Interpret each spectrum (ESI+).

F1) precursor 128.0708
strong (>30%): 128.0707 [precursor] 82.0657 [C5H8N+ loss of CH2O2]
medium (5-30%): 110.0603 [C6H8NO+ loss of H2O] 100.0761 [C5H10NO+ loss of CO] 83.0610 70.0658 [C4H8N+ loss of C2H2O2] 55.0550 [C4H7+ loss of C2H3NO2]
weak (<5%): 110.0967 110.0322 105.0039 100.0250 86.0606 83.0862 83.0497 82.0294 80.0500 72.0451 71.0499 [C4H7O+ loss of C2H3NO] 69.0343 68.0503 57.0455 57.0343
Annotation: The ion is C6H10NO2+. Class: Carboxylic acids and derivatives. RT = 75 s

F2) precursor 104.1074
strong (>30%): 104.1074 [precursor] 58.0660 [C3H8N+ loss of C2H6O]
medium (5-30%): 60.0816 [C3H10N+ loss of C2H4O]
weak (<5%): 86.9931 86.0606 58.0296
Annotation: The ion is C5H14NO+. RT = 76 s

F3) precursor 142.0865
strong (>30%): 142.0864 [precursor] 96.0813 [C6H10N+ loss of CH2O2]
medium (5-30%): 68.0503 [C4H6N+ loss of C3H6O2]
weak (<5%): 131.9742 125.0236 124.0758 114.0916 114.0556 [C5H8NO2+ loss of C2H4] 113.9639 97.0653 97.0290 96.0451 90.9483 86.0606 84.0816 79.0550 72.9378 71.0246 70.0658 69.0343 56.9430 55.0187
Annotation: The ion is C7H12NO2+. Possibly formed in the source. RT = 78 s

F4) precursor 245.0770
strong (>30%): 209.0557 [C9H9N2O4+ loss of 2 H2O] 191.0451 [C9H7N2O3+ loss of 3 H2O] 179.0453 [C8H7N2O3+ loss of CH6O3] 155.0452 [C6H7N2O3+ loss of C3H6O3] 125.0348 [C5H5N2O2+]
medium (5-30%): 245.0776 [precursor] 167.0451 [C7H7N2O3+ loss of C2H6O3] 166.0497 [C8H8NO3+ loss of CH5NO3] 163.0503 [C8H7N2O2+ loss of CH6O4] 151.0504 [C7H7N2O2+ loss of C2H6O4] 148.0395 [C8H6NO2+ loss of CH7NO4] 139.0505 [C6H7N2O2+] 120.0448 [C7H6NO+] 100.0398 [C4H6NO2+] 96.0450 [C5H6NO+] 92.0500 [C6H6N+] 84.0451 [C4H6NO+] 82.0293 [C4H4NO+]
weak (<5%): 181.0606 [C8H9N2O3+ loss of CH2O2 + H2O] 110.0605 [C6H8NO+] 77.0424 59.0319
Annotation: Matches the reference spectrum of Pseudouridine. Formula C9H12N2O6, ion [M+H]+, structure C1(O)C(CO)OC(c2cnc(O)nc2O)C1O. RT = 78 s

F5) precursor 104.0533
strong (>30%): 61.0115 [C2H5S+ loss of C2H5N] 58.0660 [C3H8N+ loss of CH2S] 56.0503 [C3H6N+ loss of CH4S]
medium (5-30%): 60.0816 [C3H10N+ loss of CS]
weak (<5%): 104.0533 [precursor] 86.0607 68.9654 62.0609
Annotation: Ion C4H10NS+, likely [M+H]+ of C4H9NS; structure open. RT = 79 s.
Candidates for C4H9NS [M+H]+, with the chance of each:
CSCCC=N (in silico) (0.15)
1-(methylsulfanylmethyl)aziridine, CSCN1CC1 (0.08)
N-(methylsulfanylmethyl)ethenamine, C=CNCSC (0.07)
none of these (0.70)

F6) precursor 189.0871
strong (>30%): 102.0554 [C4H8NO2+ loss of C3H5NO2] 56.0503 [C3H6N+]
medium (5-30%): 189.0872 [precursor] 143.0815 [C6H11N2O2+ loss of CH2O2] 126.0915 84.0814 [C5H10N+] 72.0815 [C4H10N+] 70.0659 [C4H8N+] 58.0660 [C3H8N+]
weak (<5%): 160.0603 [C6H10NO4+ loss of CH3N] 145.0971 144.0112 143.1177 132.0657 [C5H10NO3+ loss of C2H3NO] 130.0739 130.0499 [C5H8NO3+ loss of C2H5NO] 116.0710 114.0553 [C5H8NO2+ loss of C2H5NO2] 99.0922 88.0398 84.0689 74.0607
Annotation: The ion is C7H13N2O4+. Possibly formed in the source. RT = 79 s

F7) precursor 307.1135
strong (>30%): 307.1134 [precursor] 174.0761 [C7H12NO4+] 160.0604 [C6H10NO4+] 146.0812 [C6H12NO3+] 132.0656 [C5H10NO3+]
medium (5-30%): 253.0132 235.0028 217.0281 207.0080 188.9974 174.9818 163.0181 128.0707 [C6H10NO2+] 116.0709 [C5H10NO2+] 114.0553 [C5H8NO2+] 102.0553 [C4H8NO2+] 100.0761 [C5H10NO+] 88.0763 [C4H10NO+] 88.0399 [C3H6NO2+] 86.0607 [C4H8NO+] 74.0608 [C3H8NO+] 56.0503 [C3H6N+]
Annotation: Ion C11H19N2O8+, likely [M+H]+ of C11H18N2O8; structure open. Class: Carboxylic acids and derivatives. RT = 80 s.
Candidates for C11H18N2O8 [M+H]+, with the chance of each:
CC(C(=O)O)N(CCN(CC(=O)O)CC(=O)O)CC(=O)O (0.14)
COC(=O)CN(CCN(CC(=O)O)CC(=O)O)CC(=O)O (in silico) (0.04)
CC(CN(CC(=O)O)CC(=O)O)N(CC(=O)O)CC(=O)O (0.03)
none of these (0.79)

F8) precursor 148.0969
strong (>30%): 102.0918 [C5H12NO+ loss of CH2O2] 102.0554 [C4H8NO2+ loss of C2H6O] 74.0607 [C3H8NO+ loss of C3H6O2] 74.0243 [C2H4NO2+ loss of C4H10O] 58.0660 [C3H8N+ loss of C3H6O3] 56.0503 [C3H6N+ loss of C3H8O3]
medium (5-30%): 148.0967 [precursor] 84.0450 [C4H6NO+ loss of C2H8O2] 59.0500 [C3H7O+ loss of C3H7NO2]
weak (<5%): 136.0270 100.0248 85.0290 70.0011 68.9236 54.9070
Annotation: The ion is C6H14NO3+. RT = 82 s

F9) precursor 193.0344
strong (>30%): 157.0132 [C6H5O5+ loss of 2 H2O] 139.0026 129.0184 [C5H5O4+ loss of CH2O2 + H2O]
medium (5-30%): 147.0289 [C5H7O5+ loss of CH2O2] 136.0619 111.0080 [C5H3O3+ loss of CH6O4] 87.0082 [C3H3O3+] 68.9979 [C3HO2+] 56.0503
weak (<5%): 175.0238 170.0650 115.0029 [C4H3O4+ loss of C2H6O3] 88.0221 81.0703 61.0292
Annotation: C6H8O7, seen as [M+H]+. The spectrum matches Citric acid, O=C(O)CC(O)(CC(=O)O)C(=O)O (MSI level 2). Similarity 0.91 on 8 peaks. RT = 82 s

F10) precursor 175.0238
strong (>30%): 139.0025 129.0183 [C5H5O4+ loss of CH2O2] 111.0080 [C5H3O3+ loss of CH2O2 + H2O] 68.9978 [C3HO2+]
medium (5-30%): 157.0132 [C6H5O5+ loss of H2O] 130.0500 115.0027 [C4H3O4+ loss of C2H4O2] 87.0083 [C3H3O3+ loss of C3H4O3] 86.0606 72.0814 70.0659 60.0564
weak (<5%): 139.0389 130.0975 116.0708 114.0552 102.0554 88.0220 72.0450 61.0291 56.9656 56.0501
Annotation: The ion is C6H7O6+. Possibly formed in the source. RT = 83 s

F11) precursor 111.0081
strong (>30%): 68.9978 [C3HO2+ loss of C2H2O]
medium (5-30%): 111.0080 [precursor] 97.0100 88.0048 83.0609 83.0498 82.0532 77.0134 68.0502 55.0550 55.0186 [C3H3O+ loss of C2O2]
weak (<5%): 97.0403 88.0235 86.0188 56.9655
Annotation: The ion is C5H3O3+. Possibly formed in the source. RT = 83 s

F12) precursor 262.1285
strong (>30%): 262.1282 [precursor] 85.0290 [C4H5O2+]
medium (5-30%): 216.9923 203.0551 [C8H11O6+ loss of C3H9N] 175.0317 103.0392 [C4H7O3+] 101.0237 [C4H5O3+] 60.0816 [C3H10N+]
weak (<5%): 185.0450 [C8H9O5+ loss of C3H11NO] 166.0258 162.0345 147.0289 144.1021 [C7H14NO2+] 139.0385 129.0181 57.0342 [C3H5O+] 56.9654
Annotation: C11H19NO6, seen as [M+H]+: CAR 4:1;O2. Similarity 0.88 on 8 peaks. RT = 83 s

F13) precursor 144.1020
strong (>30%): 144.1019 [precursor]
medium (5-30%): 127.0392 99.0445 [C5H7O2+ loss of C2H7N] 98.0969 [C6H12N+ loss of CH2O2] 98.0606 [C5H8NO+ loss of C2H6O] 85.0290 [C4H5O2+ loss of C3H9N] 71.0499 [C4H7O+ loss of C3H7NO]
weak (<5%): 126.0550 116.9725 102.0554 [C4H8NO2+ loss of C3H6] 84.9602 84.0814 [C5H10N+ loss of C2H4O2] 84.0449 [C4H6NO+ loss of C3H8O] 81.0339 [C5H5O+ loss of C2H9NO] 70.0660 [C4H8N+ loss of C3H6O2] 60.0451 [C2H6NO+ loss of C5H8O] 58.0660 [C3H8N+ loss of C4H6O2] 57.0342 [C3H5O+ loss of C4H9NO] 56.0501 55.0549 [C4H7+ loss of C3H7NO2] 55.0186 [C3H3O+ loss of C4H11NO] 53.0393 [C4H5+ loss of C3H9NO2]
Annotation: The ion is C7H14NO2+. RT = 84 s

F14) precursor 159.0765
strong (>30%): 159.0764 [precursor] 129.0660 [C5H9N2O2+ loss of CH2O]
medium (5-30%): 146.9614 141.0182 132.0657 [C5H10NO3+ loss of HCN] 131.0814 [C5H11N2O2+ loss of CO] 130.0500 [C5H8NO3+ loss of CH3N] 125.0027 114.0553 [C5H8NO2+ loss of CH3NO] 113.9639 102.0553 [C4H8NO2+ loss of C2H3NO] 95.0862 86.0607 [C4H8NO+ loss of C2H3NO2] 72.0816 [C4H10N+ loss of C2HNO3] 72.0451 [C3H6NO+ loss of C3H5NO2] 56.0503 [C3H6N+] 55.9353
weak (<5%): 131.9746 128.9510 113.0716 113.0233 [C5H5O3+ loss of CH6N2] 72.9378
Annotation: The ion is C6H11N2O3+. RT = 85 s

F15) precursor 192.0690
strong (>30%): 103.0217 [C4H7OS+ loss of C3H7NO2]
medium (5-30%): 146.0272 [C5H8NO2S+ loss of C2H6O] 122.0272 [C3H8NO2S+ loss of C4H6O] 88.0399 [C3H6NO2+] 71.0499 [C4H7O+]
weak (<5%): 192.0667 175.0423 157.0134 146.0446 134.0267 129.0181 105.0010 100.0220 88.0221 87.0270 86.9904 76.0222 [C2H6NS+] 58.9957
Annotation: Ion C7H14NO3S+, likely [M+H]+ of C7H13NO3S; structure open. RT = 86 s.
Candidates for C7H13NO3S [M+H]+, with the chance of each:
CC(=O)CCSCC(N)C(=O)O (in silico) (0.18)
2-(4-hydroxybut-2-enylamino)-3-sulfanylpropanoic acid, O=C(O)C(CS)NCC=CCO (0.06)
2-amino-3-(4-oxobutan-2-ylsulfanyl)propanoic acid, CC(CC=O)SCC(N)C(=O)O (0.04)
none of these (0.72)

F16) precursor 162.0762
strong (>30%): 120.0657 [C4H10NO3+ loss of C2H2O] 102.0554 [C4H8NO2+ loss of C2H4O2] 74.0607 [C3H8NO+ loss of C3H4O3] 56.0503 [C3H6N+]
medium (5-30%): 144.0656 [C6H10NO3+ loss of H2O] 139.0293 116.0709 [C5H10NO2+ loss of CH2O2] 103.0394 [C4H7O3+ loss of C2H5NO] 102.0917 98.0605 [C5H8NO+ loss of CH2O2 + H2O] 85.0290 [C4H5O2+ loss of C2H7NO2] 84.9604 60.0816 [C3H10N+]
weak (<5%): 162.0777 [precursor] 134.0704 126.0551 116.9723 116.0529 88.0400 84.0450 76.0400 57.0343
Annotation: Ion C6H12NO4+, likely [M+H]+ of C6H11NO4; structure open. RT = 87 s.
Candidates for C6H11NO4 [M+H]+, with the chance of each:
N-acetyl-threonine, CC(=O)NC(C(=O)O)C(C)O (0.16)
none of these (0.84)

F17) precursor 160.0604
strong (>30%): 132.0656 [C5H10NO3+ loss of CO] 114.0552 [C5H8NO2+ loss of CH2O2] 86.0606 [C4H8NO+ loss of C2H2O3]
medium (5-30%): 160.0602 [precursor] 131.9743 118.0653 114.0916 113.9640 102.0554 [C4H8NO2+ loss of C2H2O2] 101.0601 [C5H9O2+ loss of CHNO2] 90.9482 88.0399 [C3H6NO2+ loss of C3H4O2] 74.0607 [C3H8NO+ loss of C3H2O3] 72.9378 60.0452 [C2H6NO+] 56.9431 56.0503 [C3H6N+]
weak (<5%): 148.9771 104.0710 100.0763 60.0817 [C3H10N+ loss of C3O4] 55.0551
Annotation: The ion is C6H10NO4+. Possibly formed in the source. RT = 87 s

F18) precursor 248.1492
strong (>30%): 248.1491 [precursor] 85.0290 [C4H5O2+]
medium (5-30%): 189.0756 [C8H13O5+ loss of C3H9N] 103.0394 [C4H7O3+] 60.0816 [C3H10N+]
weak (<5%): 145.0495 144.1018 [C7H14NO2+] 105.0548 87.0446 57.0342
Annotation: Lipid CAR 4:0;O (C11H21NO5, [M+H]+), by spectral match. The places of the oxygens and of any double bond are not determined. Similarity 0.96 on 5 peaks. RT = 88 s

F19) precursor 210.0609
strong (>30%): 157.0132 [C6H5O5+ loss of 2 H2O + NH3] 147.0287 [C5H7O5+ loss of CH5NO2] 129.0183 [C5H5O4+ loss of CH7NO3]
medium (5-30%): 193.0344 [C6H9O7+ loss of NH3] 192.1014 175.0236 [C6H7O6+ loss of H2O + NH3] 169.0351 164.1070 139.0026 111.0077 [C5H3O3+ loss of CH9NO4]
weak (<5%): 210.0595 [precursor] 186.9671 151.0394 136.1121 126.0310 115.0028 [C4H3O4+ loss of C2H9NO3] 105.0698 87.0080 [C3H3O3+] 84.0447 69.0705 69.0226 68.9978 [C3HO2+]
Annotation: Putatively Citric acid (C6H8O7, [M+NH4]+): O=C(O)CC(O)(CC(=O)O)C(=O)O. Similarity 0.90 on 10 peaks. RT = 88 s

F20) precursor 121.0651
strong (>30%): 121.0650 [precursor] 103.0546 [C8H7+ loss of H2O] 93.0704 [C7H9+ loss of CO] 91.0548 [C7H7+ loss of CH2O]
medium (5-30%): 95.0496 [C6H7O+ loss of C2H2] 61.0404 53.0394 [C4H5+ loss of C4H4O]
weak (<5%): 84.9604 81.0339 79.0547 [C6H7+ loss of C2H2O] 65.0392 65.0062 56.0502 55.0188 55.0106 51.0237
Annotation: The ion is C8H9O+. RT = 91 s

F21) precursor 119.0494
strong (>30%): 119.0495 [precursor] 91.0548 [C7H7+ loss of CO]
medium (5-30%): 73.0848 65.0394 [C5H5+ loss of C3H2O]
weak (<5%): 102.0555 72.0815 56.0502
Annotation: The ion is C8H7O+. RT = 93 s.
Candidates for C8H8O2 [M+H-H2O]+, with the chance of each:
Phenylacetic acid, O=C(O)Cc1ccccc1 (0.30)
none of these (0.70)

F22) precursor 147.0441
strong (>30%): 147.0440 [precursor] 119.0494 [C8H7O+ loss of CO]
medium (5-30%): 130.0502 103.0546 [C8H7+ loss of CO2] 91.0548 [C7H7+ loss of C2O2] 84.0450
weak (<5%): 55.9416
Annotation: The ion is C9H7O2+. Possibly formed in the source. RT = 93 s

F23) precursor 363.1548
strong (>30%): 182.0811 [C9H12NO3+] 165.0546 [C9H9O3+] 136.0757 [C8H10NO+]
medium (5-30%): 147.0442 [C9H7O2+] 123.0443 [C7H7O2+] 119.0493 [C8H7O+] 91.0547 [C7H7+]
weak (<5%): 285.9498 248.1899 95.0500 68.9174
Annotation: The ion is C18H23N2O6+. Class: Carboxylic acids and derivatives. RT = 93 s

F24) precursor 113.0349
strong (>30%): 113.0349 [precursor] 70.0295 [C3H4NO+ loss of HNCO]
medium (5-30%): 96.0085 [C4H2NO2+ loss of NH3]
weak (<5%): 96.0448 95.0860 95.0496 95.0245 [C4H3N2O+ loss of H2O] 90.9482 86.0718 85.0765 85.0653 72.9379 71.9409 71.0499 70.0659 69.0341 68.0501 67.0550 57.0344 53.0031
Annotation: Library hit: Uracil; C4H4N2O2; [M+H]+; O=c1cc[nH]c(=O)[nH]1. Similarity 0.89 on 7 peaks. RT = 94 s

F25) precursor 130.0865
strong (>30%): 97.0081 84.0814 [C5H10N+ loss of CH2O2] 84.0450 [C4H6NO+ loss of C2H6O]
medium (5-30%): 130.0863 [precursor] 120.0238 78.9976 56.0503 [C3H6N+ loss of C3H6O2]
weak (<5%): 125.0026 112.0761 102.0554 70.0658 60.9874
Annotation: The ion is C6H12NO2+. RT = 94 s.
Candidates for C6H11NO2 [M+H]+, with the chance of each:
Pipecolic acid, O=C(O)C1CCCCN1 (0.28)
2-iminohexanoic acid, CCCCC(=N)C(=O)O (0.04)
2-imino-3-methylpentanoic acid, CCC(C)C(=N)C(=O)O (0.03)
none of these (0.65)

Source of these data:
Sample origin: Homo sapiens
Study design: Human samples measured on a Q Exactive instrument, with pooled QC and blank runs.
Run details: method: Q Exactive
Dataset: data grenoble-08-06-2020-blabla
